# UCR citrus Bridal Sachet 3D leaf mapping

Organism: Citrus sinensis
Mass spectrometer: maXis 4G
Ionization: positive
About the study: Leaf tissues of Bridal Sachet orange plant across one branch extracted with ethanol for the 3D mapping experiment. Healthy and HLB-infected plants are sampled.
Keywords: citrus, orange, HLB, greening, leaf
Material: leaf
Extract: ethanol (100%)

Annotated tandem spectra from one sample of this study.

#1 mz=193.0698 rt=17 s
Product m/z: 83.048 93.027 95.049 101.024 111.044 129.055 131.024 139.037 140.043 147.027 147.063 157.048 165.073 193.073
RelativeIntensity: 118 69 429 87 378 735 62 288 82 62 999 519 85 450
assignment: - - [C6H7O+ (loss of CH6O5)] - [C6H7O2+ (loss of CH6O4)] [C6H9O3+ (loss of CH2O2 + H2O)] - [C7H7O3+ (loss of 3 H2O)] - - [C6H11O4+ (loss of CH2O2)] [C7H9O4+ (loss of 2 H2O)] - -
Annotation?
C7H12O6, seen as [M+H]+. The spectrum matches Quinic acid, OC1C(O)CC(O)(C(=O)O)CC1O (MSI level 2). (Organic oxygen compounds / Organooxygen compounds)

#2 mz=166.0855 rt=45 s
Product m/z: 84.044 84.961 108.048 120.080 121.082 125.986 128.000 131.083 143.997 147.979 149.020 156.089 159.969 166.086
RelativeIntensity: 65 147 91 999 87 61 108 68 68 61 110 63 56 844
assignment: [C4H6NO+ (loss of C5H6O)] - - [C8H10N+ (loss of CH2O2)] - - - - - - - - - [precursor]
What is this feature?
Likely formula C9H11NO2 ([M+H]+, ion C9H12NO2+).
Possible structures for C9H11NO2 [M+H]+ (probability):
Phenylalanine, NC(Cc1ccccc1)C(=O)O, p=0.14
2,3,5,6-tetrahydro-1H-indole-2-carboxylic acid, O=C(O)C1CC2=CCCC=C2N1, p=0.04
Atrolactamide, CC(O)(C(N)=O)c1ccccc1, p=0.03
none of these, p=0.79

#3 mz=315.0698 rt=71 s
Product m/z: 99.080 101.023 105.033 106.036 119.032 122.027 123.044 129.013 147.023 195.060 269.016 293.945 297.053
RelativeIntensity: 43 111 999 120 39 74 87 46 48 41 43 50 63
assignment: [C6H11O+] [C4H5O3+] [C7H5O+] - - - [C7H7O2+] - - - - - -
What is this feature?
Composition C13H15O9+; not identified further. Another ion of the same compound would help confirm this.

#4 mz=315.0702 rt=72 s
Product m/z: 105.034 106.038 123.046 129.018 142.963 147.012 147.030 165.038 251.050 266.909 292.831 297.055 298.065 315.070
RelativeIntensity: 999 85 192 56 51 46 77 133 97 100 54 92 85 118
assignment: [C7H5O+] - - [C5H5O4+] - - [C5H7O5+] [C5H9O6+] - - - - - [precursor]
Which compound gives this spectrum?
Composition C13H15O9+; not identified further. Another ion of the same compound would help confirm this.

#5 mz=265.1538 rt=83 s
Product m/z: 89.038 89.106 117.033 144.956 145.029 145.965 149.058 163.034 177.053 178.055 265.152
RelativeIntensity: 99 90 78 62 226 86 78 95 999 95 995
assignment: [C7H5+] [C4H13N2+] [C8H5O+] - [C9H5O2+] - [C9H9O2+] - [C10H9O3+ (loss of C4H12N2)] - [precursor]
Which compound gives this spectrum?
Tentative: Feruloylputrescine (C14H20N2O3, [M+H]+), COc1cc(C=CC(=O)NCCCCN)ccc1O, or a close isomer. Class: Phenylpropanoids and polyketides > Cinnamic acids and derivatives.

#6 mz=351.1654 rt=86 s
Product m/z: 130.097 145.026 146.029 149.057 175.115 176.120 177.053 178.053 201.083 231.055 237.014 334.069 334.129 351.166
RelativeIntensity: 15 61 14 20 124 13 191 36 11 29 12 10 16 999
assignment: [C5H12N3O+] - - - - - [C10H9O3+] - - - - - - [precursor]
Annotation?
Likely formula C16H22N4O5 ([M+H]+, ion C16H23N4O5+). Likely class: Carboxylic acids and derivatives.
Possible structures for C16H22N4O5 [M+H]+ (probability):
COc1cc(C=CC(=O)NC(CCCNC(=N)N)C(=O)O)ccc1O (in silico), p=0.20
COc1ccc(C=CC(=O)NC(CCCN=C(N)N)C(=O)O)cc1O, p=0.06
none of these, p=0.74

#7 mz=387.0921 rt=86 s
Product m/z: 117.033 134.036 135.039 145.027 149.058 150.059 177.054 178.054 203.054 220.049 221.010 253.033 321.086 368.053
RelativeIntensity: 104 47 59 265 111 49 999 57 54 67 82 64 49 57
assignment: [C8H5O+] - - [C9H5O2+] [C9H9O2+] - [C10H9O3+] - [C8H11O6+] - - [C11H9O7+] - -
Identity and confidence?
Likely formula C16H18O11 ([M+H]+, ion C16H19O11+).
Possible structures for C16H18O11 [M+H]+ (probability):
O-Feruloylgalactaric acid, COc1cc(C=CC(=O)OC(C(=O)O)C(O)C(O)C(O)C(=O)O)ccc1O, p=0.30
none of these, p=0.70

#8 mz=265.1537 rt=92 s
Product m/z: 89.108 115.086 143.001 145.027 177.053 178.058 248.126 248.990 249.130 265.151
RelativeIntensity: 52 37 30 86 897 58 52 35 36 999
assignment: [C4H13N2+ from *NCCCCN] [C5H11N2O+ from *C(=O)NCCCCN] - [C9H5O2+] [C10H9O3+ feruloyl acylium] - [C14H18NO3+ (loss of NH3)] - - [precursor]
Annotation?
Best structure, with high confidence: Feruloylputrescine, COc1cc(C=CC(=O)NCCCCN)ccc1O (C14H20N2O3, [M+H]+). Likely class: Cinnamic acids and derivatives.
Possible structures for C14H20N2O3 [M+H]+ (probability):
Feruloylputrescine, COc1cc(C=CC(=O)NCCCCN)ccc1O, p=0.96
none of these, p=0.04

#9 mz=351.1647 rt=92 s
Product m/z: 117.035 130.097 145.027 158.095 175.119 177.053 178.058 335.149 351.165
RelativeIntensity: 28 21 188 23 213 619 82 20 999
assignment: - - [C9H5O2+] - [C6H15N4O2+] [C10H9O3+] - - [precursor]
What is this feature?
Likely formula C16H22N4O5 ([M+H]+, ion C16H23N4O5+). Likely class: Carboxylic acids and derivatives.
Possible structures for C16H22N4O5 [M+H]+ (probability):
COc1cc(C=CC(=O)NC(CCCNC(=N)N)C(=O)O)ccc1O (in silico), p=0.20
COc1ccc(C=CC(=O)NC(CCCN=C(N)N)C(=O)O)cc1O, p=0.06
none of these, p=0.74

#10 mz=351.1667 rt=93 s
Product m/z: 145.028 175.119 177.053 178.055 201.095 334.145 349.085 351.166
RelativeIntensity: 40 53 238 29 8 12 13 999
assignment: [C9H5O2+] [C6H15N4O2+] [C10H9O3+] - - - - [precursor]
Best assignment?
Likely formula C16H22N4O5 ([M+H]+, ion C16H23N4O5+). Likely class: Carboxylic acids and derivatives.
Possible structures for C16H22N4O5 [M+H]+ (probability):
COc1cc(C=CC(=O)NC(CCCNC(=N)N)C(=O)O)ccc1O (in silico), p=0.20
COc1ccc(C=CC(=O)NC(CCCN=C(N)N)C(=O)O)cc1O, p=0.06
none of these, p=0.74

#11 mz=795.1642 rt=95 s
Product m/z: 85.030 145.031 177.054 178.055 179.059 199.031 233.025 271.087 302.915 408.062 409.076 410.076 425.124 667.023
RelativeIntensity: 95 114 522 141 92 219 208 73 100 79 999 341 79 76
assignment: [C4H5O2+] - [C10H9O3+] - - - [C6H10NaO8+] - - - - - - -
Annotation?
Composition C32H36NaO22+; not identified further. Likely class: Organooxygen compounds.

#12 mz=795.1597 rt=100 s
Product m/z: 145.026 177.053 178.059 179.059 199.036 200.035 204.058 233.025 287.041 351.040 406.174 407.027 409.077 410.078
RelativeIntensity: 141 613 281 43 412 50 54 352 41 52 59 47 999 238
assignment: [C7H6NaO2+] - - - [C10H8NaO3+] - - [C6H10NaO8+] [C11H11O9+] - - - - -
What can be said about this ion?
Composition C32H36NaO22+; not identified further. Likely class: Organooxygen compounds.

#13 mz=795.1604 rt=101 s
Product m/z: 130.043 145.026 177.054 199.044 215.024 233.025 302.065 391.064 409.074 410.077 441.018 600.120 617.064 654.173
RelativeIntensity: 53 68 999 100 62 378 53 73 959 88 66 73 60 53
assignment: - [C7H6NaO2+] [C10H9O3+] [C5H11O8+] - [C6H10NaO8+] - - - - - - [C23H21O20+] -
Best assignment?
Composition C32H36NaO22+; not identified further. Likely class: Organooxygen compounds.

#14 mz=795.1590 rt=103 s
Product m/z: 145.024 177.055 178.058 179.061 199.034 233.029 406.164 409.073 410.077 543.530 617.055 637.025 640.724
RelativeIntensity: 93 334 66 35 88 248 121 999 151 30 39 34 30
assignment: [C7H6NaO2+] [C10H9O3+] - - [C10H8NaO3+] [C8H9O8+] - - - - - - -
Annotation?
Composition C32H36NaO22+; not identified further. Likely class: Organooxygen compounds.

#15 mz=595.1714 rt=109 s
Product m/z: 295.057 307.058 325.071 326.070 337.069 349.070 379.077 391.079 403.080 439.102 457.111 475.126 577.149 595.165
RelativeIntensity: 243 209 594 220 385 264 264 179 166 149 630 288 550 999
assignment: [C17H11O5+] [C18H11O5+] [C18H13O6+] - [C19H13O6+] - - - - - [C23H21O10+] [C23H23O11+] - [precursor]
Identity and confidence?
[M+H]+ of C27H30O15. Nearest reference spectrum Vicenin 2, O1C(CO)C(O)C(O)C(O)C1c1c(O)c(C2OC(CO)C(O)C(O)C2O)c(O)c2c(=O)cc(-c3ccc(O)cc3)oc12; the fit is partial, so an isomer is as likely. Alternative with the same formula: 5,7-dihydroxy-3-(4-hydroxyphenyl)-6,8-bis[3,4,5-trihydroxy-6-(hydroxymethyl)oxan-2-yl]chromen-4-one (O=c1c(-c2ccc(O)cc2)coc2c(C3OC(CO)C(O)C(O)C3O)c(O)c(C3OC(CO)C(O)C(O)C3O)c(O)c12). Class: Flavonoids.

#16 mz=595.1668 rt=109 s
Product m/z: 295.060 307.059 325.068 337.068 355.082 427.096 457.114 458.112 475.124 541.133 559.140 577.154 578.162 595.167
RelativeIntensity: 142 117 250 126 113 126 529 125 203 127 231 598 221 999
assignment: [C17H11O5+] [C18H11O5+] [C18H13O6+] [C19H13O6+] - - - - [C23H23O11+] [C27H25O12+ (loss of 3 H2O)] [C27H27O13+ (loss of 2 H2O)] [C27H29O14+ (loss of H2O)] - [precursor]
What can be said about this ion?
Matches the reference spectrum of Vicenin 2. Formula C27H30O15, ion [M+H]+, structure O=c1cc(-c2ccc(O)cc2)oc2c(C3OC(CO)C(O)C(O)C3O)c(O)c(C3OC(CO)C(O)C(O)C3O)c(O)c12. Compound class: Flavonoids.

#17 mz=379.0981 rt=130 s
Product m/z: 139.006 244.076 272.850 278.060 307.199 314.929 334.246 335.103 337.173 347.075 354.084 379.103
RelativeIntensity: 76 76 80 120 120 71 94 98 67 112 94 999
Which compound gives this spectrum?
Unknown.

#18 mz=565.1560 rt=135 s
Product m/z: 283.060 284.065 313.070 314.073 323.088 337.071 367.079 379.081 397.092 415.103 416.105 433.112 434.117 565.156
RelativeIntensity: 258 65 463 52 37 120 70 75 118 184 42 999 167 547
assignment: [C16H11O5+] - [C17H13O6+] - - [C19H13O6+] [C20H15O7+] - [C21H17O8+] - - [C21H21O10+] - [precursor]
Best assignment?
Composition C26H29O14+; not identified further. Likely class: Flavonoids.

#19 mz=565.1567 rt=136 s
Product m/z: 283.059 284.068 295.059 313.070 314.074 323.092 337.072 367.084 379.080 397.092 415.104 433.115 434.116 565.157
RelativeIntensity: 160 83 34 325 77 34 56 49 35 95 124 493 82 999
assignment: [C16H11O5+] - [C17H11O5+] [C17H13O6+] - [C19H15O5+] [C19H13O6+] [C13H19O12+] - - - [C21H21O10+] - [precursor]
Annotation?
Composition C26H29O14+; not identified further. Likely class: Flavonoids.

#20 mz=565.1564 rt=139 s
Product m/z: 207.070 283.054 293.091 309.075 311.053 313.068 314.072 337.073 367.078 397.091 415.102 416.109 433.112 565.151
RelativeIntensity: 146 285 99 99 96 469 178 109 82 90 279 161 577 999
assignment: - - - [C18H13O5+] - [C17H13O6+] - - [C20H15O7+] [C21H17O8+] [C21H19O9+] - [C21H21O10+] [precursor]
What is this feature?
Level 3: C26H28O14 | [M+H]+ | Isovitexin 2''-O-arabinoside or isomer | O=c1cc(-c2ccc(O)cc2)oc2cc(O)c(C3OC(CO)C(O)C(O)C3OC3OCC(O)C(O)C3O)c(O)c12 Ambiguous: O=c1c(-c2ccc(O)cc2)coc2c(C3OC(CO)C(O)C(OC4OCC(O)C(O)C4O)C3O)c(O)cc(O)c12 fits too. Compound class: Phenylpropanoids and polyketides > Flavonoids.
